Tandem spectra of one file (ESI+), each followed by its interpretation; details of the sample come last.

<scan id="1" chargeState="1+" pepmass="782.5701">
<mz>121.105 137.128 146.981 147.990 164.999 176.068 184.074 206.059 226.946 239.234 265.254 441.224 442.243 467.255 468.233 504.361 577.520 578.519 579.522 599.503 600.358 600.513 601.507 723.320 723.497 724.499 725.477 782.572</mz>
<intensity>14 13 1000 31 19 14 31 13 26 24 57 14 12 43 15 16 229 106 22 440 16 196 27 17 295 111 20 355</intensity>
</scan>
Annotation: Composition C42H82NNaO8P+; not identified further. RT = 11.9 min.
Peaks: 782.572: C42H82NNaO8P+ precursor | 723.497: C39H73NaO8P+ loss of C3H9N | 467.255: C23H41NaO6P+ | 265.254: C18H33O+ | 146.981: C2H5NaO4P+

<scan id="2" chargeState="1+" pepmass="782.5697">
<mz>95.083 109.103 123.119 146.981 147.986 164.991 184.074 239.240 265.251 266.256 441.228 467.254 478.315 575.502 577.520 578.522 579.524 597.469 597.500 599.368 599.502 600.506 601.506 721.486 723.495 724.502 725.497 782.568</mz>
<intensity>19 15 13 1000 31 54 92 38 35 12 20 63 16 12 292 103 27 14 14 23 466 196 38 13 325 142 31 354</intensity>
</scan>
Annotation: Composition C42H82NNaO8P+; not identified further. Likely class: Glycerophospholipids. RT = 12.1 min.
Peaks: 782.568: C42H82NNaO8P+ precursor | 723.495: C39H73NaO8P+ loss of C3H9N | 467.254: C23H41NaO6P+ | 164.991: C2H7NaO5P+ | 146.981: C2H5NaO4P+

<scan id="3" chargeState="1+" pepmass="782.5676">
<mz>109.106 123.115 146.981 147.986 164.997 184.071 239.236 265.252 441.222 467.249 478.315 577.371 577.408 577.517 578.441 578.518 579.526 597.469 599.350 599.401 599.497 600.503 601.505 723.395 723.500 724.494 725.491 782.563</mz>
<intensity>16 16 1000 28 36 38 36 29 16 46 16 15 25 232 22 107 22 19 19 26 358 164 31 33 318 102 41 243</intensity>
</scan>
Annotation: Composition C42H82NNaO8P+; not identified further. RT = 10.9 min.
Peaks: 782.563: C42H82NNaO8P+ precursor | 724.494: C38H72NNaO8P+ loss of C4H10 | 723.500: C39H73NaO8P+ loss of C3H9N | 467.249: C23H41NaO6P+ | 146.981: C2H5NaO4P+

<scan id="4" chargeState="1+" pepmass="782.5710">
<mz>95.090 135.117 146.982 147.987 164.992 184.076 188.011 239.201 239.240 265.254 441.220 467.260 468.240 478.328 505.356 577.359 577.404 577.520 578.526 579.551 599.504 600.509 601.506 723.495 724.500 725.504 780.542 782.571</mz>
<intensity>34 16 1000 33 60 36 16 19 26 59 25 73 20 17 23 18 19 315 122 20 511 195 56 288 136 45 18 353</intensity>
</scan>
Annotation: Composition C42H82NNaO8P+; not identified further. Likely class: Glycerophospholipids. RT = 11.4 min.
Peaks: 782.571: C42H82NNaO8P+ precursor | 723.495: C39H73NaO8P+ loss of C3H9N | 265.254: C18H33O+ | 164.992: C2H7NaO5P+

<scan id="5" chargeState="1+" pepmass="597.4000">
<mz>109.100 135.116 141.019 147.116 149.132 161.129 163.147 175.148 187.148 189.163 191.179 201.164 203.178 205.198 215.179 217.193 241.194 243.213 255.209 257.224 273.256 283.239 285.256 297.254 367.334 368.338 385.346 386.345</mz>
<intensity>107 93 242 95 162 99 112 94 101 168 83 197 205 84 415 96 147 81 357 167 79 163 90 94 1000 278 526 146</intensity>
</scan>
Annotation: Ion C33H57O9+, likely [M+H]+ of C33H56O9; structure open. Likely class: Steroids and steroid derivatives. RT = 5.8 min.
Peaks: 385.346: C27H45O+ | 367.334: C27H43+ | 297.254: C22H33+ | 285.256: C21H33+ | 283.239: C21H31+ | 273.256: C20H33+ | 257.224: C19H29+ | 255.209: C19H27+ | 241.194: C18H25+ | 217.193: C16H25+ | 215.179: C16H23+ | 203.178: C15H23+ | 201.164: C15H21+ | 191.179: C14H23+ | 189.163: C14H21+ | 187.148: C14H19+ | 175.148: C13H19+ | 163.147: C12H19+ | 149.132: C11H17+ | 147.116: C11H15+ | 141.019: C6H5O4+ | 135.116: C10H15+ | 109.100: C8H13+

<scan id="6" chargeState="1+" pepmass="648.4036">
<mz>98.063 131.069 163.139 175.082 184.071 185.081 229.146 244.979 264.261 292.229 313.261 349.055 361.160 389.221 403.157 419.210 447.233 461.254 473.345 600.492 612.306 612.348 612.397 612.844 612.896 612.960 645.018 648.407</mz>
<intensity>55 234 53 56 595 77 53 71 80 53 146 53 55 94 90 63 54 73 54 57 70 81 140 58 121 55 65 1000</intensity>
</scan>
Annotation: ether phosphatidylcholine; PC O-28:8; C36H58NO7P; [M+H]+. RT = 7.4 min.
Peaks: 648.407: C36H59NO7P+ precursor | 389.221: C23H34O3P+ | 292.229: C18H30NO2+ | 185.081: C9H13O4+ | 184.071: C5H15NO4P+ | 131.069: C6H11O3+

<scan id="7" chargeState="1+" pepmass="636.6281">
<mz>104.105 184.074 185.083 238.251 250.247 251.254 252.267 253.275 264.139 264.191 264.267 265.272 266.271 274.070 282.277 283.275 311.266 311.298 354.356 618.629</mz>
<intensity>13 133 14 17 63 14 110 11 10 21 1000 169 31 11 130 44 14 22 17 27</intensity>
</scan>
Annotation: Level 3: Cer 18:1;O2/23:0 | C41H81NO3 | [M+H]+. RT = 7.8 min.
Peaks: 282.277: C18H36NO+ | 264.267: C18H34N+ | 252.267: C17H34N+

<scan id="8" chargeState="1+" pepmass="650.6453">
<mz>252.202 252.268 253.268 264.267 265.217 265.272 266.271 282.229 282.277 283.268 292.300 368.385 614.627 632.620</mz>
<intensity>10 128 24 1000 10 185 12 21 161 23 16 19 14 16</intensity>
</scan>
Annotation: [M+H]+ of Cer 18:1;O2/24:0, C42H83NO3 (rule-based lipid annotation). RT = 9.5 min.
Peaks: 282.277: C18H36NO+ | 264.267: C18H34N+ | 252.268: C17H34N+

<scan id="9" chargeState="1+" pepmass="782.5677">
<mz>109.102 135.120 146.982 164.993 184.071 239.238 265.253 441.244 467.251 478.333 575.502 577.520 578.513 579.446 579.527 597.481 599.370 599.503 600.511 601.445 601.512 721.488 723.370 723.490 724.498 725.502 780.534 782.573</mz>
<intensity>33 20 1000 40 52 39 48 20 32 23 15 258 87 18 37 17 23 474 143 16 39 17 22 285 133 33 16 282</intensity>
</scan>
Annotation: Composition C42H82NNaO8P+; not identified further. RT = 11.9 min.
Peaks: 782.573: C42H82NNaO8P+ precursor | 723.490: C39H73NaO8P+ loss of C3H9N | 146.982: C2H5NaO4P+

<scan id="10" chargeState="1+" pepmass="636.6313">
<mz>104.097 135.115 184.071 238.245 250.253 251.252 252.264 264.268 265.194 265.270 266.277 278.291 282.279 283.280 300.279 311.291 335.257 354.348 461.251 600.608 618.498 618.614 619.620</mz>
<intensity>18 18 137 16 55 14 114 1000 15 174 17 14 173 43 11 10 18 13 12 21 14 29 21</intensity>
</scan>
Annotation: Ion C41H82NO3+, likely [M+H]+ of C41H81NO3; structure open. RT = 7.6 min.
Peaks: 282.279: C18H36NO+ | 264.268: C18H34N+ | 250.253: C17H32N+

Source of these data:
Source given for the study: animalia
MS platform: maXis
Preparation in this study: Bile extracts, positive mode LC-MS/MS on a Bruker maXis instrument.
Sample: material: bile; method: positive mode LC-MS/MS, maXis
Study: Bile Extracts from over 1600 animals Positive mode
